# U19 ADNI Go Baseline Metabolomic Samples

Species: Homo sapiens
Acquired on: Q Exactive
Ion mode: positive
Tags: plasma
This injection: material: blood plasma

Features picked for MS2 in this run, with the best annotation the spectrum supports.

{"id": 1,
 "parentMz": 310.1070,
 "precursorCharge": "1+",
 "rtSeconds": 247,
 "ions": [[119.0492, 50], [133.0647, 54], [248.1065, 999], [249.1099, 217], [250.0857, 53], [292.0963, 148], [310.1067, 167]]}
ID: C18H16NO4+; most likely C18H15NO4 as [M+H]+. No structure assigned. Estimated probability 0.96.
Peak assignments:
- 310.1067 C18H16NO4+ precursor
- 292.0963 C18H14NO3+ loss of H2O
- 250.0857 C16H12NO2+ loss of C2H4O2
- 248.1065 C17H14NO+ loss of CH2O3
- 133.0647 C9H9O+ loss of C9H7NO3
- 119.0492 C8H7O+ loss of C10H9NO3
Ranked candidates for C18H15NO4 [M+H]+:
- O=C(O)CC(O)c1nc(-c2ccccc2)c(-c2ccccc2)o1 (in silico) 0.20
- O=C(O)CCc1nc(-c2ccc(O)cc2)c(-c2ccccc2)o1 0.10
- not listed 0.70

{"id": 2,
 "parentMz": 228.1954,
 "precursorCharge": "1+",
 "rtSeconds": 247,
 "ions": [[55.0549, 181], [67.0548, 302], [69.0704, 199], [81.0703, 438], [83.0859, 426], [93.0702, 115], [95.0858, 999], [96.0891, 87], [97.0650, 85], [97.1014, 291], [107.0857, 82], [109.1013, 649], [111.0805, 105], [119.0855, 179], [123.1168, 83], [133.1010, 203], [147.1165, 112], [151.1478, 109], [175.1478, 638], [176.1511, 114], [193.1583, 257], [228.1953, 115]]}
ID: The ion is C13H26NO2+. Class: Fatty Acyls. Estimated probability 1.00.
Peak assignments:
- 228.1953 C13H26NO2+ precursor
- 193.1583 C13H21O+ loss of H2O + NH3
- 175.1478 C13H19+ loss of 2 H2O + NH3
- 151.1478 C11H19+ loss of C2H7NO2
- 147.1165 C11H15+ loss of C2H11NO2
- 133.1010 C10H13+ loss of C3H13NO2
- 123.1168 C9H15+ loss of C4H11NO2
- 119.0855 C9H11+ loss of C4H15NO2
- 111.0805 C7H11O+ loss of C6H15NO
- 109.1013 C8H13+ loss of C5H13NO2
- 107.0857 C8H11+ loss of C5H15NO2
- 97.1014 C7H13+ loss of C6H13NO2
- 97.0650 C6H9O+ loss of C7H17NO
- 95.0858 C7H11+ loss of C6H15NO2
- 93.0702 C7H9+ loss of C6H17NO2
- 83.0859 C6H11+ loss of C7H15NO2
- 81.0703 C6H9+ loss of C7H17NO2
- 69.0704 C5H9+ loss of C8H17NO2
- 67.0548 C5H7+ loss of C8H19NO2
- 55.0549 C4H7+ loss of C9H19NO2

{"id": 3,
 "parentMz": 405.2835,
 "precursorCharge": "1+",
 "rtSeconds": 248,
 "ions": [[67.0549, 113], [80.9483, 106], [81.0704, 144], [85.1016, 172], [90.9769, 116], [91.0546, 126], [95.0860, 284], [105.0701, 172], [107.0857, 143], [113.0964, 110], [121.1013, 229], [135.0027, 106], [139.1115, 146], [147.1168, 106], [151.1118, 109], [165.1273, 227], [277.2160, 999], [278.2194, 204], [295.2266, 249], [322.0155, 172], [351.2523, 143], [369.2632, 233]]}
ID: C21H41O7+; most likely C21H40O7 as [M+H]+. No structure assigned. Class: Fatty Acyls. Estimated probability 0.95.
Peak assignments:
- 369.2632 C21H37O5+ loss of 2 H2O
- 351.2523 C21H35O4+ loss of 3 H2O
- 295.2266 C18H31O3+ loss of C3H10O4
- 277.2160 C18H29O2+ loss of C3H12O5
- 165.1273 C11H17O+
- 151.1118 C10H15O+
- 147.1168 C11H15+
- 139.1115 C9H15O+
- 121.1013 C9H13+
- 113.0964 C7H13O+
- 107.0857 C8H11+
- 105.0701 C8H9+
- 95.0860 C7H11+
- 91.0546 C7H7+
- 85.1016 C6H13+
- 81.0704 C6H9+
- 67.0549 C5H7+

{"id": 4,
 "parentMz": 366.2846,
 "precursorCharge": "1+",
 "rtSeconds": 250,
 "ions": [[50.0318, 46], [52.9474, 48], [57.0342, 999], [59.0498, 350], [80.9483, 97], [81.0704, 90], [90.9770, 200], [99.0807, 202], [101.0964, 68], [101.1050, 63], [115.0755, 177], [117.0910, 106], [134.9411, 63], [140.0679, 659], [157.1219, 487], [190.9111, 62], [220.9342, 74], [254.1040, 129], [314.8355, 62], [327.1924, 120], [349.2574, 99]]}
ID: C18H40NO6+; most likely C18H36O6 as [M+NH4]+. No structure assigned. Estimated probability 0.94.
Peak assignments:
- 157.1219 C9H17O2+
- 117.0910 C6H13O2+
- 115.0755 C6H11O2+
- 101.0964 C6H13O+
- 99.0807 C6H11O+
- 81.0704 C6H9+
- 59.0498 C3H7O+
- 57.0342 C3H5O+
Ranked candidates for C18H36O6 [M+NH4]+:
- C=CCOCC(C)OCC(C)OCC(C)OCC(C)OCC(C)O 0.38
- C=CCOC(C)COC(C)COC(C)COC(C)COC(C)CO 0.17
- CC1COC(C)COC(C)COC(C)COC(C)COC(C)CO1 0.16
- not listed 0.29

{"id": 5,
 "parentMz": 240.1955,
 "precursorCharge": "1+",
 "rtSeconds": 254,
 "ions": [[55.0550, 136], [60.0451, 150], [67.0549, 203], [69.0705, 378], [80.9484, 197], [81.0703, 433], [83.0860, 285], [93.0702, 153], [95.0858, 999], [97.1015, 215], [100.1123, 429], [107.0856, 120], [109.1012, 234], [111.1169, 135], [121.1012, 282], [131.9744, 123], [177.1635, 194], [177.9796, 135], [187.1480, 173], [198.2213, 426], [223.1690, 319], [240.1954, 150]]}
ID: The ion is C14H26NO2+. Estimated probability 0.99.
Peak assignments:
- 240.1954 C14H26NO2+ precursor
- 223.1690 C14H23O2+ loss of NH3
- 187.1480 C14H19+ loss of 2 H2O + NH3
- 177.1635 C13H21+ loss of CH5NO2
- 121.1012 C9H13+ loss of C5H13NO2
- 111.1169 C8H15+ loss of C6H11NO2
- 109.1012 C8H13+ loss of C6H13NO2
- 107.0856 C8H11+ loss of C6H15NO2
- 97.1015 C7H13+ loss of C7H13NO2
- 95.0858 C7H11+ loss of C7H15NO2
- 93.0702 C7H9+ loss of C7H17NO2
- 83.0860 C6H11+ loss of C8H15NO2
- 81.0703 C6H9+ loss of C8H17NO2
- 69.0705 C5H9+ loss of C9H17NO2
- 67.0549 C5H7+ loss of C9H19NO2
- 55.0550 C4H7+ loss of C10H19NO2

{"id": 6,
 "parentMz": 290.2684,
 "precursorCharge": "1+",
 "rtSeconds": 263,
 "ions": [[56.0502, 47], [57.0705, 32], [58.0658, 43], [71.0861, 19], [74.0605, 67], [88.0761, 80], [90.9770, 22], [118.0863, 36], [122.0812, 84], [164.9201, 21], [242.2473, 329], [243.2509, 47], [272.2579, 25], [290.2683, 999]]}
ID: C16H36NO3+; most likely C16H35NO3 as [M+H]+. No structure assigned. Class: Organonitrogen compounds. Estimated probability 0.90.
Peak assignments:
- 290.2683 C16H36NO3+ precursor
- 272.2579 C16H34NO2+ loss of H2O
- 242.2473 C15H32NO+ loss of CH4O2
- 122.0812 C4H12NO3+ loss of C12H24
- 118.0863 C5H12NO2+ loss of C11H24O
- 88.0761 C4H10NO+
- 74.0605 C3H8NO+
- 71.0861 C5H11+
- 58.0658 C3H8N+
- 57.0705 C4H9+
- 56.0502 C3H6N+
Ranked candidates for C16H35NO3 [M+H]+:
- N,N-bis(2-hydroxyethyl)dodecan-1-amine oxide, CCCCCCCCCCCC[N+]([O-])(CCO)CCO 0.49
- not listed 0.51

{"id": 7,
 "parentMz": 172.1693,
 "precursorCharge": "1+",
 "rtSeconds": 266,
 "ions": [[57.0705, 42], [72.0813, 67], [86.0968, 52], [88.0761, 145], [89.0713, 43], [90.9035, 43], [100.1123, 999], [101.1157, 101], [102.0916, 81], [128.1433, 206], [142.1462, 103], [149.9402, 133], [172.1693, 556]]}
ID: C10H22NO+; most likely C10H21NO as [M+H]+. No structure assigned. Estimated probability 0.90.
Peak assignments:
- 172.1693 C10H22NO+ precursor
- 128.1433 C8H18N+ loss of C2H4O
- 102.0916 C5H12NO+ loss of C5H10
- 100.1123 C6H14N+ loss of C4H8O
- 88.0761 C4H10NO+ loss of C6H12
- 86.0968 C5H12N+ loss of C5H10O
- 72.0813 C4H10N+ loss of C6H12O
- 57.0705 C4H9+ loss of C6H13NO

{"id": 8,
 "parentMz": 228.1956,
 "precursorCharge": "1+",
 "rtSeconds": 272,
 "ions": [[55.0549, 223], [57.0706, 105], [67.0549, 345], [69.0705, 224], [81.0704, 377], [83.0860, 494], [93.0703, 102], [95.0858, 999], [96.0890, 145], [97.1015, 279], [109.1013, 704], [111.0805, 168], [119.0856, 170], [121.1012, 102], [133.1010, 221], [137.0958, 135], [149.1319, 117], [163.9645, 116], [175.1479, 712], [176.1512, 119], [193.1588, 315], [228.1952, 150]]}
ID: The ion is C13H26NO2+. Estimated probability 1.00.
Peak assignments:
- 228.1952 C13H26NO2+ precursor
- 193.1588 C13H21O+ loss of H2O + NH3
- 175.1479 C13H19+ loss of 2 H2O + NH3
- 149.1319 C11H17+ loss of C2H9NO2
- 133.1010 C10H13+ loss of C3H13NO2
- 121.1012 C9H13+ loss of C4H13NO2
- 119.0856 C9H11+ loss of C4H15NO2
- 111.0805 C7H11O+ loss of C6H15NO
- 109.1013 C8H13+ loss of C5H13NO2
- 97.1015 C7H13+ loss of C6H13NO2
- 95.0858 C7H11+ loss of C6H15NO2
- 93.0703 C7H9+ loss of C6H17NO2
- 83.0860 C6H11+ loss of C7H15NO2
- 81.0704 C6H9+ loss of C7H17NO2
- 69.0705 C5H9+ loss of C8H17NO2
- 67.0549 C5H7+ loss of C8H19NO2
- 57.0706 C4H9+ loss of C9H17NO2
- 55.0549 C4H7+ loss of C9H19NO2

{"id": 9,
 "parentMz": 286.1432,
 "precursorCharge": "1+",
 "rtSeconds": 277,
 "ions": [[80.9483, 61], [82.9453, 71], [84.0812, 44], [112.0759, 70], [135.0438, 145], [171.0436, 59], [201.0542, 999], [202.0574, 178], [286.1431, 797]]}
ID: The ion is C17H20NO3+. Class: Benzodioxoles. Estimated probability 1.00.
Peak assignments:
- 286.1431 C17H20NO3+ precursor
- 201.0542 C12H9O3+ loss of C5H11N
- 171.0436 C11H7O2+ loss of C6H13NO
- 135.0438 C8H7O2+ loss of C9H13NO
- 112.0759 C6H10NO+ loss of C11H10O2
- 84.0812 C5H10N+

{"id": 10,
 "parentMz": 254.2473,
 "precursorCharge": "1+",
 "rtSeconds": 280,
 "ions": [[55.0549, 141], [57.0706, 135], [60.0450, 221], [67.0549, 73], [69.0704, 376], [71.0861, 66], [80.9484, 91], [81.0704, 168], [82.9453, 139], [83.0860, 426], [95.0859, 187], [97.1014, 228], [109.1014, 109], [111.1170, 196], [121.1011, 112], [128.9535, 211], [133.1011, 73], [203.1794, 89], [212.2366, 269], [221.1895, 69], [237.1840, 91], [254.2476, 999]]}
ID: The ion is C16H32NO+. Estimated probability 1.00.
Peak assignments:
- 254.2476 C16H32NO+ precursor
- 212.2366 C14H30N+ loss of C2H2O
- 133.1011 C10H13+ loss of C6H19NO
- 121.1011 C9H13+ loss of C7H19NO
- 111.1170 C8H15+ loss of C8H17NO
- 109.1014 C8H13+ loss of C8H19NO
- 97.1014 C7H13+ loss of C9H19NO
- 95.0859 C7H11+ loss of C9H21NO
- 83.0860 C6H11+ loss of C10H21NO
- 81.0704 C6H9+ loss of C10H23NO
- 71.0861 C5H11+ loss of C11H21NO
- 69.0704 C5H9+ loss of C11H23NO
- 67.0549 C5H7+ loss of C11H25NO
- 60.0450 C2H6NO+ loss of C14H26
- 57.0706 C4H9+ loss of C12H23NO
- 55.0549 C4H7+ loss of C12H25NO
Ranked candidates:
- N-[(Z)-tetradec-9-enyl]acetamide, CCCCC=CCCCCCCCCNC(C)=O as [M+H]+ 0.12
- N-(3-hydroxytetradecan-2-yl)acetamide, CCCCCCCCCCCC(O)C(C)NC(C)=O as [M+H-H2O]+ 0.07
- not listed 0.81

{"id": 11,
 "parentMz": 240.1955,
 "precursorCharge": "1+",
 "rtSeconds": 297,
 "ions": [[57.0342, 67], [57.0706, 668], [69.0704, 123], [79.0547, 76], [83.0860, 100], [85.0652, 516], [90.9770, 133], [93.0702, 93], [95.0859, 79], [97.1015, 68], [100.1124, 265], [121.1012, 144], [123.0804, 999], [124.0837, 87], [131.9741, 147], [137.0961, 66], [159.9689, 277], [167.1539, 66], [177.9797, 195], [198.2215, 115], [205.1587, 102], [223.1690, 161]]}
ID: The ion is C14H26NO2+. Estimated probability 0.98.
Peak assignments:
- 223.1690 C14H23O2+ loss of NH3
- 205.1587 C14H21O+ loss of H2O + NH3
- 137.0961 C9H13O+ loss of C5H13NO
- 123.0804 C8H11O+ loss of C6H15NO
- 121.1012 C9H13+ loss of C5H13NO2
- 97.1015 C7H13+ loss of C7H13NO2
- 95.0859 C7H11+ loss of C7H15NO2
- 93.0702 C7H9+ loss of C7H17NO2
- 85.0652 C5H9O+ loss of C9H17NO
- 83.0860 C6H11+ loss of C8H15NO2
- 79.0547 C6H7+ loss of C8H19NO2
- 69.0704 C5H9+ loss of C9H17NO2
- 57.0706 C4H9+ loss of C10H17NO2
- 57.0342 C3H5O+ loss of C11H21NO

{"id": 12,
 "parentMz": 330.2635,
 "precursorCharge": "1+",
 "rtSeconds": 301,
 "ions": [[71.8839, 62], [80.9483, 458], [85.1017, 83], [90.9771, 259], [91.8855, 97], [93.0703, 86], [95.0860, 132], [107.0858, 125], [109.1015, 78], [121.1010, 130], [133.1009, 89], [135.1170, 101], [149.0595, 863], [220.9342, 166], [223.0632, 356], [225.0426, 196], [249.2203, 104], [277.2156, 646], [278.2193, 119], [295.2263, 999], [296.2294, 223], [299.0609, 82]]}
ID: C18H36NO4+; most likely C18H32O4 as [M+NH4]+. No structure assigned. Estimated probability 0.94.
Peak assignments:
- 295.2263 C18H31O3+ loss of H2O + NH3
- 277.2156 C18H29O2+ loss of 2 H2O + NH3
- 149.0595 C9H9O2+ loss of C9H27NO2
- 135.1170 C10H15+ loss of C8H21NO4
- 133.1009 C10H13+ loss of C8H23NO4
- 121.1010 C9H13+
- 109.1015 C8H13+
- 107.0858 C8H11+
- 95.0860 C7H11+
- 93.0703 C7H9+
- 85.1017 C6H13+

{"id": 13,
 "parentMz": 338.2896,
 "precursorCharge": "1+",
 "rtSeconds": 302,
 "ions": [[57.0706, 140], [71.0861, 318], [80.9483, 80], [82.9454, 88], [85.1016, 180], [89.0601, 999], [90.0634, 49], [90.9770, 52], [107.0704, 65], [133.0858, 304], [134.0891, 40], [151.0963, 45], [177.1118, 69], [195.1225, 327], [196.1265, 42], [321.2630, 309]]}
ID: C17H40NO5+; most likely C17H36O5 as [M+NH4]+. No structure assigned. Class: Organooxygen compounds. Estimated probability 1.00.
Peak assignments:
- 321.2630 C17H37O5+ loss of NH3
- 195.1225 C8H19O5+ loss of C9H21N
- 151.0963 C6H15O4+ loss of C11H25NO
- 107.0704 C4H11O3+
- 85.1016 C6H13+
- 71.0861 C5H11+
- 57.0706 C4H9+
Ranked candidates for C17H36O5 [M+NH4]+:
- 2-[2-[2-(2-nonoxyethoxy)ethoxy]ethoxy]ethanol, CCCCCCCCCOCCOCCOCCOCCO 0.29
- 2-[2-[2-[2-(7-methyloctoxy)ethoxy]ethoxy]ethoxy]ethanol, CC(C)CCCCCCOCCOCCOCCOCCO 0.18
- 2-[2-[2-[2-(6-methyloctoxy)ethoxy]ethoxy]ethoxy]ethanol, CCC(C)CCCCCOCCOCCOCCOCCO 0.09
- not listed 0.44

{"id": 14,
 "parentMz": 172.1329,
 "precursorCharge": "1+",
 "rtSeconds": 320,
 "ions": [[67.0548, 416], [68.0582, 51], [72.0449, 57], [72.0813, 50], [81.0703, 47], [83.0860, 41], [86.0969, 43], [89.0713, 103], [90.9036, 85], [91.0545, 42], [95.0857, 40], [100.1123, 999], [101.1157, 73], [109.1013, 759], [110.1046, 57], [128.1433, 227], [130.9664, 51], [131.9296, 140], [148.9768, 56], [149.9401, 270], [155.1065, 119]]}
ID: The ion is C9H18NO2+. Estimated probability 1.00.
Peak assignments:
- 155.1065 C9H15O2+ loss of NH3
- 109.1013 C8H13+ loss of CH5NO2
- 95.0857 C7H11+ loss of C2H7NO2
- 91.0545 C7H7+ loss of C2H11NO2
- 83.0860 C6H11+ loss of C3H7NO2
- 81.0703 C6H9+ loss of C3H9NO2
- 67.0548 C5H7+ loss of C4H11NO2

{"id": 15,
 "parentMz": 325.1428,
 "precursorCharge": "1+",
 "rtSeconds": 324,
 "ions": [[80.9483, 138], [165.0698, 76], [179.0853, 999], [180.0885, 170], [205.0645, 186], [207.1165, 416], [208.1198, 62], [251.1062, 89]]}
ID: The ion is C20H21O4+. Estimated probability 1.00.
Peak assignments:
- 251.1062 C17H15O2+ loss of C3H6O2
- 207.1165 C16H15+ loss of C4H6O4
- 205.0645 C15H9O+ loss of C5H12O3
- 179.0853 C14H11+ loss of C6H10O4
- 165.0698 C13H9+ loss of C7H12O4

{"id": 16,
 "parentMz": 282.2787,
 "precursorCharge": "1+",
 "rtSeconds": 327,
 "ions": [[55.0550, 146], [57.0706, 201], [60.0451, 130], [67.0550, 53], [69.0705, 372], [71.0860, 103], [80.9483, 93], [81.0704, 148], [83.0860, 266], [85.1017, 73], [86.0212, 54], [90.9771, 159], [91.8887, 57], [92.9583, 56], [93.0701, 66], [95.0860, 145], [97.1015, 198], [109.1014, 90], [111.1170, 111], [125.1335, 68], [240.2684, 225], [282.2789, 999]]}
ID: The ion is C18H36NO+. Estimated probability 1.00.
Peak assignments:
- 282.2789 C18H36NO+ precursor
- 240.2684 C16H34N+ loss of C2H2O
- 125.1335 C9H17+ loss of C9H19NO
- 111.1170 C8H15+ loss of C10H21NO
- 109.1014 C8H13+ loss of C10H23NO
- 97.1015 C7H13+ loss of C11H23NO
- 95.0860 C7H11+ loss of C11H25NO
- 93.0701 C7H9+ loss of C11H27NO
- 85.1017 C6H13+ loss of C12H23NO
- 83.0860 C6H11+ loss of C12H25NO
- 81.0704 C6H9+
- 71.0860 C5H11+
- 69.0705 C5H9+
- 67.0550 C5H7+
- 60.0451 C2H6NO+
- 57.0706 C4H9+
- 55.0550 C4H7+
Ranked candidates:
- N-[(E)-hexadec-2-enyl]acetamide, CCCCCCCCCCCCCC=CCNC(C)=O as [M+H]+ 0.44
- N-[(2S,3R)-3-hydroxyhexadecan-2-yl]acetamide, CCCCCCCCCCCCCC(O)C(C)NC(C)=O as [M+H-H2O]+ 0.08
- not listed 0.48

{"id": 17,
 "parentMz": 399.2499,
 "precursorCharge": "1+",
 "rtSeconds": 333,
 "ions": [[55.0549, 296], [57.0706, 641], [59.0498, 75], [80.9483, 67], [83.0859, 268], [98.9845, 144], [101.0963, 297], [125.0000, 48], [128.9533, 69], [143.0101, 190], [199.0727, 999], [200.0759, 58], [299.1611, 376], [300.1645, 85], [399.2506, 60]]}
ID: [M+H]+ of C18H39O7P: Tri(butoxyethyl)phosphate, CCCCOCCOP(=O)(OCCOCCCC)OCCOCCCC. Estimated probability 0.96.
Peak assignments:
- 399.2506 C18H40O7P+ precursor
- 299.1611 C12H28O6P+ from *OP(=O)(OCCOCCCC)OCCOCCCC
- 199.0727 C6H16O5P+
- 143.0101 C2H8O5P+
- 125.0000 C2H6O4P+
- 101.0963 C6H13O+ from *CCOCCCC
- 98.9845 H4O4P+
- 83.0859 C6H11+
- 59.0498 C3H7O+
- 57.0706 C4H9+ from *CCCC
- 55.0549 C4H7+
Ranked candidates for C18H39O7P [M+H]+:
- Tri(butoxyethyl)phosphate, CCCCOCCOP(=O)(OCCOCCCC)OCCOCCCC 0.96
- not listed 0.04

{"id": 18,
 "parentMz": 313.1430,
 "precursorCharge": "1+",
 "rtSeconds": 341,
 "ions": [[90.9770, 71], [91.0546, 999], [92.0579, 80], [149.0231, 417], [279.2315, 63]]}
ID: Benzyl butyl phthalate, CCCCOC(=O)c1ccccc1C(=O)OCc1ccccc1 or a close isomer (C19H20O4, [M+H]+). Class: Benzene and substituted derivatives. Estimated probability 0.93.
Peak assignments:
- 149.0231 C8H5O3+ loss of C11H16O
- 91.0546 C7H7+
Ranked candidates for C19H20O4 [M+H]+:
- Benzyl butyl phthalate, CCCCOC(=O)c1ccccc1C(=O)OCc1ccccc1 0.93
- not listed 0.07

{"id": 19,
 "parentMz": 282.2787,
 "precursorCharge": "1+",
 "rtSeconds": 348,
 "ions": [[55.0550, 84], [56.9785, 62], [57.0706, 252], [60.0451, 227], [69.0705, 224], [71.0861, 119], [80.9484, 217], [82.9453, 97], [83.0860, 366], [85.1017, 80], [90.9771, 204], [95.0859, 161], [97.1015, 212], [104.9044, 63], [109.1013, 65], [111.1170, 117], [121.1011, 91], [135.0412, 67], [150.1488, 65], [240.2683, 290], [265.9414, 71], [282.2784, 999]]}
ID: The ion is C18H36NO+. Possibly formed in the source. Estimated probability 1.00.
Peak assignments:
- 282.2784 C18H36NO+ precursor
- 240.2683 C16H34N+ loss of C2H2O
- 121.1011 C9H13+ loss of C9H23NO
- 111.1170 C8H15+ loss of C10H21NO
- 109.1013 C8H13+ loss of C10H23NO
- 97.1015 C7H13+ loss of C11H23NO
- 95.0859 C7H11+ loss of C11H25NO
- 85.1017 C6H13+ loss of C12H23NO
- 83.0860 C6H11+ loss of C12H25NO
- 71.0861 C5H11+
- 69.0705 C5H9+
- 60.0451 C2H6NO+
- 57.0706 C4H9+
- 55.0550 C4H7+

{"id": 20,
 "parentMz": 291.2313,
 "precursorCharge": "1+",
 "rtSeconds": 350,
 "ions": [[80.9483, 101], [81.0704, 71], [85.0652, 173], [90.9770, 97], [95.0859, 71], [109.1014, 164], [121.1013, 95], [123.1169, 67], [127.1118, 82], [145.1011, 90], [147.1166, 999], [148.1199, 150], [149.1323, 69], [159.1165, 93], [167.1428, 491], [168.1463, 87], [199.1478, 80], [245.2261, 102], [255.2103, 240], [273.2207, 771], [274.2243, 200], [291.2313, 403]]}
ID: The ion is C19H31O2+. Estimated probability 1.00.
Peak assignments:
- 291.2313 C19H31O2+ precursor
- 273.2207 C19H29O+ loss of H2O
- 255.2103 C19H27+ loss of 2 H2O
- 245.2261 C18H29+ loss of CH2O2
- 167.1428 C11H19O+ loss of C8H12O
- 159.1165 C12H15+ loss of C7H16O2
- 149.1323 C11H17+ loss of C8H14O2
- 147.1166 C11H15+ loss of C8H16O2
- 145.1011 C11H13+ loss of C8H18O2
- 127.1118 C8H15O+ loss of C11H16O
- 123.1169 C9H15+ loss of C10H16O2
- 121.1013 C9H13+ loss of C10H18O2
- 109.1014 C8H13+ loss of C11H18O2
- 95.0859 C7H11+ loss of C12H20O2
- 85.0652 C5H9O+
- 81.0704 C6H9+
